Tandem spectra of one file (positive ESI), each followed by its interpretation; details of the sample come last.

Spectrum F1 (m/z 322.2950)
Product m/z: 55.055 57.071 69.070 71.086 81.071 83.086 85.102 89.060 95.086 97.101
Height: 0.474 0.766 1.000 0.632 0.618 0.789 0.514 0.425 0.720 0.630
annotation: [C4H7+] [C4H9+] [C5H9+] [C5H11+] [C6H9+] [C6H11+] [C6H13+] - [C7H11+] [C7H13+]
Call: Composition C17H40NO4+; not identified further. This ion alone may not settle the call.

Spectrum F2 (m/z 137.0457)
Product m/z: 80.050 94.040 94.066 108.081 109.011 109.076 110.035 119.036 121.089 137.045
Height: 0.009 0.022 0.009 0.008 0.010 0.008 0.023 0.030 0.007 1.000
annotation: - [C4H4N3+ (loss of HNCO)] - - - - [C4H4N3O+ (loss of HCN)] [C5H3N4+ (loss of H2O)] - [C5H5N4O+ precursor]
Call: Ion C5H5N4O+, likely [M+H]+ of C5H4N4O; structure open.
Possible structures for C5H4N4O [M+H]+ (probability): 0.48 Hypoxanthine, Oc1ncnc2nc[nH]c12; 0.16 3-hydroxyimidazo[4,5-d]pyridazine, On1cnc2cnncc21; 0.04 Allopurinol, Oc1ncnc2n[nH]cc12; 0.32 not listed

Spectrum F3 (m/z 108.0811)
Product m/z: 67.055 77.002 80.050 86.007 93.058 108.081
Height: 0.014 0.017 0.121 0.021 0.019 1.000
annotation: [C5H7+ (loss of C2H3N)] - [C5H6N+ (loss of C2H4)] - [C6H7N+•] [C7H10N+ precursor]
Call: Composition C7H10N+; not identified further.

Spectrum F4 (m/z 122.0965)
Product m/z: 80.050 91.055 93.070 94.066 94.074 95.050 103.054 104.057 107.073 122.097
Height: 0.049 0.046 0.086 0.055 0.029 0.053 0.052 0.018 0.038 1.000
annotation: [C5H6N+ (loss of C3H6)] [C7H7+ (loss of CH5N)] [C7H9+ (loss of CH3N)] [C6H8N+ (loss of C2H4)] - - - - [C7H9N+•] [C8H12N+ precursor]
Call: Composition C8H12N+; not identified further.

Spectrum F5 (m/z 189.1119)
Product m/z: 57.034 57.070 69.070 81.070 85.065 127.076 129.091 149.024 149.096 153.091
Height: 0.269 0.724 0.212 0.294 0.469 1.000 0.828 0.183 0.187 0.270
annotation: [C3H5O+ (loss of C6H12O3)] [C4H9+ (loss of C5H8O4)] [C5H9+ (loss of C4H8O4)] [C6H9+ (loss of C3H8O4)] [C5H9O+ (loss of C4H8O3)] [C7H11O2+ (loss of C2H6O2)] [C7H13O2+ (loss of C2H4O2)] - - [C9H13O2+ (loss of 2 H2O)]
Call: Composition C9H17O4+; not identified further.

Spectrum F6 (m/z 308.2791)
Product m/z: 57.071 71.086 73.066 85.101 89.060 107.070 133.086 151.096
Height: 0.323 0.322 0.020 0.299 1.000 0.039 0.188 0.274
annotation: [C4H9+] [C5H11+] - [C6H13+] - - - -
Call: Ion C16H38NO4+, likely [M+NH4]+ of C16H34O4; structure open. Likely class: Organooxygen compounds.
Possible structures for C16H34O4 [M+NH4]+ (probability): 0.49 2-[2-(2-decoxyethoxy)ethoxy]ethanol, CCCCCCCCCCOCCOCCOCCO; 0.14 2-[2-[2-(8-methylnonoxy)ethoxy]ethoxy]ethanol, CC(C)CCCCCCCOCCOCCOCCO; 0.06 2-[2-[2-(3-methylnonoxy)ethoxy]ethoxy]ethanol, CCCCCCC(C)CCOCCOCCOCCO; 0.04 2-[2-[2-(7-methylnonoxy)ethoxy]ethoxy]ethanol, CCC(C)CCCCCCOCCOCCOCCO; 0.27 not listed

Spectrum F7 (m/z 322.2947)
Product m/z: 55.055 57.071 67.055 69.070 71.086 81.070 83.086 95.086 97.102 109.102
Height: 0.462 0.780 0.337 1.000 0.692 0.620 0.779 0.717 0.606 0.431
annotation: [C4H7+] [C4H9+] [C5H7+] [C5H9+] [C5H11+] [C6H9+] [C6H11+] [C7H11+] [C7H13+] [C8H13+]
Call: Composition C17H40NO4+; not identified further. This ion alone may not settle the call.

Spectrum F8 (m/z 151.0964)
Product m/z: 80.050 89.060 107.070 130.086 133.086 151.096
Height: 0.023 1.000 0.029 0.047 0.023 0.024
annotation: - [C4H9O2+ (loss of C2H6O2)] - - - [C6H15O4+ precursor]
Call: Composition C6H15O4+; not identified further. Likely class: Organooxygen compounds.

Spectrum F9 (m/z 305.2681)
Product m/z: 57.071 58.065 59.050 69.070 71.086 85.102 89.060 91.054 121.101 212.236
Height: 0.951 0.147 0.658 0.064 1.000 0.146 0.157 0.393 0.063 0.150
annotation: [C4H9+] - [C3H7O+] [C5H9+] [C5H11+] [C6H13+] - [C7H7+] [C9H13+ (loss of C8H24O4)] -
Call: Ion C17H37O4+, likely [M+H]+ of C17H36O4; structure open. Likely class: Organooxygen compounds.
Possible structures for C17H36O4 [M+H]+ (probability): 0.16 CCCCC(CC)COCC(C)OCC(C)OCC(C)O; 0.15 2-[2-(2-undecoxyethoxy)ethoxy]ethanol, CCCCCCCCCCCOCCOCCOCCO; 0.07 2-[2-[2-(2-ethylhexoxy)propoxy]propoxy]propan-1-ol, CCCCC(CC)COC(C)COC(C)COC(C)CO; 0.05 1-[1-(1-octoxypropan-2-yloxy)propan-2-yloxy]propan-2-ol, CCCCCCCCOCC(C)OCC(C)OCC(C)O; 0.57 not listed

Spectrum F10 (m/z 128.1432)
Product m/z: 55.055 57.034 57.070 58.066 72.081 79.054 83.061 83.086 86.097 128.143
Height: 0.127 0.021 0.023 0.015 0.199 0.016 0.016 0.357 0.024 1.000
annotation: [C4H7+ (loss of C4H11N)] - [C4H9+ (loss of C4H9N)] [C3H8N+ (loss of C5H10)] [C4H10N+ (loss of C4H8)] - - [C6H11+ (loss of C2H7N)] [C5H12N+ (loss of C3H6)] [C8H18N+ precursor]
Call: Ion C8H18N+, likely [M+H]+ of C8H17N; structure open. Likely class: Organonitrogen compounds.

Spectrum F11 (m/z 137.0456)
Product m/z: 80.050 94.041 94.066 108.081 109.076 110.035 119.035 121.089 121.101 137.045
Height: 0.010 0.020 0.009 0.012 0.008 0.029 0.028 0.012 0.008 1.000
annotation: - [C4H4N3+ (loss of HNCO)] - - - [C4H4N3O+ (loss of HCN)] [C5H3N4+ (loss of H2O)] - - [C5H5N4O+ precursor]
Call: Ion C5H5N4O+, likely [M+H]+ of C5H4N4O; structure open.
Possible structures for C5H4N4O [M+H]+ (probability): 0.15 Hypoxanthine, Oc1ncnc2nc[nH]c12; 0.10 Allopurinol, Oc1ncnc2n[nH]cc12; 0.09 2-Hydroxypurine, O=c1ncc2[nH]cnc2[nH]1; 0.66 not listed

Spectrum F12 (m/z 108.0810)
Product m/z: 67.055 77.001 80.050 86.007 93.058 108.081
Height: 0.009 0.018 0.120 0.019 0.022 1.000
annotation: [C5H7+ (loss of C2H3N)] - [C5H6N+ (loss of C2H4)] - [C6H7N+•] [C7H10N+ precursor]
Call: Composition C7H10N+; not identified further.

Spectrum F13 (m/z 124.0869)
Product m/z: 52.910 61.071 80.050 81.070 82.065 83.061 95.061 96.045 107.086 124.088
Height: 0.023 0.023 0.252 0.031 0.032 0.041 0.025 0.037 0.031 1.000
annotation: - - [C5H6N+ (loss of CH4N2)] - [C5H8N+ (loss of CH2N2)] [C4H7N2+ (loss of C2H3N)] [C5H7N2+ (loss of CH3N)] - - [C6H10N3+ precursor]
Call: Ion C6H10N3+, likely [M+H]+ of C6H9N3; structure open.
Possible structures for C6H9N3 [M+H]+ (probability): 0.42 2-amino-4,6-dimethylpyrimidine, Cc1cc(C)nc(N)n1; 0.12 2,5-dimethylpyrimidin-4-amine, Cc1ncc(C)c(N)n1; 0.07 2,3,3a,7a-tetrahydro-1H-pyrazolo[4,3-b]pyridine, C1=CC2NNCC2N=C1; 0.39 not listed

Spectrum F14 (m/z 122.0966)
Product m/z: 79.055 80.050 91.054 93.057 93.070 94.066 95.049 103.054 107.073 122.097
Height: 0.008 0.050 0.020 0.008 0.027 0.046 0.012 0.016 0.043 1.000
annotation: [C6H7+ (loss of C2H5N)] [C5H6N+ (loss of C3H6)] [C7H7+ (loss of CH5N)] [C6H7N+•] [C7H9+ (loss of CH3N)] [C6H8N+ (loss of C2H4)] - - [C7H9N+•] [C8H12N+ precursor]
Call: Composition C8H12N+; not identified further.

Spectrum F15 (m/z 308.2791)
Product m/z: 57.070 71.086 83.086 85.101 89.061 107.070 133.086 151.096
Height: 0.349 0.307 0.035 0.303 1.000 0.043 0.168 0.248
annotation: [C4H9+] [C5H11+] - [C6H13+] - [C4H11O3+] - -
Call: Ion C16H38NO4+, likely [M+NH4]+ of C16H34O4; structure open. Likely class: Organooxygen compounds.
Possible structures for C16H34O4 [M+NH4]+ (probability): 0.49 2-[2-(2-decoxyethoxy)ethoxy]ethanol, CCCCCCCCCCOCCOCCOCCO; 0.14 2-[2-[2-(8-methylnonoxy)ethoxy]ethoxy]ethanol, CC(C)CCCCCCCOCCOCCOCCO; 0.06 2-[2-[2-(3-methylnonoxy)ethoxy]ethoxy]ethanol, CCCCCCC(C)CCOCCOCCOCCO; 0.04 2-[2-[2-(7-methylnonoxy)ethoxy]ethoxy]ethanol, CCC(C)CCCCCCOCCOCCOCCO; 0.27 not listed

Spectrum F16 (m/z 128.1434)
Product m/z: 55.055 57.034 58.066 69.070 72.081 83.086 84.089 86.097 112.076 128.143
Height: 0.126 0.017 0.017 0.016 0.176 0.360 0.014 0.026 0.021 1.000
annotation: [C4H7+ (loss of C4H11N)] - [C3H8N+ (loss of C5H10)] [C5H9+ (loss of C3H9N)] [C4H10N+ (loss of C4H8)] [C6H11+ (loss of C2H7N)] - [C5H12N+ (loss of C3H6)] - [C8H18N+ precursor]
Call: Ion C8H18N+, likely [M+H]+ of C8H17N; structure open. Likely class: Organonitrogen compounds.

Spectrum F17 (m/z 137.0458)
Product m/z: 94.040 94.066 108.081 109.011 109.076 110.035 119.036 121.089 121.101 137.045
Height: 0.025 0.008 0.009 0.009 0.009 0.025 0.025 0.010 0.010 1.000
annotation: [C4H4N3+ (loss of HNCO)] - - - - [C4H4N3O+ (loss of HCN)] [C5H3N4+ (loss of H2O)] - - [C5H5N4O+ precursor]
Call: Ion C5H5N4O+, likely [M+H]+ of C5H4N4O; structure open.
Possible structures for C5H4N4O [M+H]+ (probability): 0.15 Hypoxanthine, Oc1ncnc2nc[nH]c12; 0.10 Allopurinol, Oc1ncnc2n[nH]cc12; 0.09 2-Hydroxypurine, O=c1ncc2[nH]cnc2[nH]1; 0.66 not listed

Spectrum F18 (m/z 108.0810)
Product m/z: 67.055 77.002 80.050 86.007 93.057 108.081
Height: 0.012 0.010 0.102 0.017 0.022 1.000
annotation: [C5H7+ (loss of C2H3N)] - [C5H6N+ (loss of C2H4)] - [C6H7N+•] [C7H10N+ precursor]
Call: Composition C7H10N+; not identified further.

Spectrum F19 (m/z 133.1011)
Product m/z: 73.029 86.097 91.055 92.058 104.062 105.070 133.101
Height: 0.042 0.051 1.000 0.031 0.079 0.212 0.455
annotation: - - [C7H7+ (loss of C3H6)] - - [C8H9+ (loss of C2H4)] [C10H13+ precursor]
Call: Composition C10H13+; not identified further.

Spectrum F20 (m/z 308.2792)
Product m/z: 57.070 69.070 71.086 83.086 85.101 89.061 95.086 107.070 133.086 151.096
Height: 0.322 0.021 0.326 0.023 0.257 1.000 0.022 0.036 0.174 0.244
annotation: [C4H9+] - [C5H11+] - [C6H13+] - - - - -
Call: Ion C16H38NO4+, likely [M+NH4]+ of C16H34O4; structure open. Likely class: Organooxygen compounds.
Possible structures for C16H34O4 [M+NH4]+ (probability): 0.49 2-[2-(2-decoxyethoxy)ethoxy]ethanol, CCCCCCCCCCOCCOCCOCCO; 0.14 2-[2-[2-(8-methylnonoxy)ethoxy]ethoxy]ethanol, CC(C)CCCCCCCOCCOCCOCCO; 0.06 2-[2-[2-(3-methylnonoxy)ethoxy]ethoxy]ethanol, CCCCCCC(C)CCOCCOCCOCCO; 0.04 2-[2-[2-(7-methylnonoxy)ethoxy]ethoxy]ethanol, CCC(C)CCCCCCOCCOCCOCCO; 0.27 not listed

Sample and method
Study organism: Rattus norvegicus
MS platform: Thermo Q Exactive HF-X Orbitrap
Method: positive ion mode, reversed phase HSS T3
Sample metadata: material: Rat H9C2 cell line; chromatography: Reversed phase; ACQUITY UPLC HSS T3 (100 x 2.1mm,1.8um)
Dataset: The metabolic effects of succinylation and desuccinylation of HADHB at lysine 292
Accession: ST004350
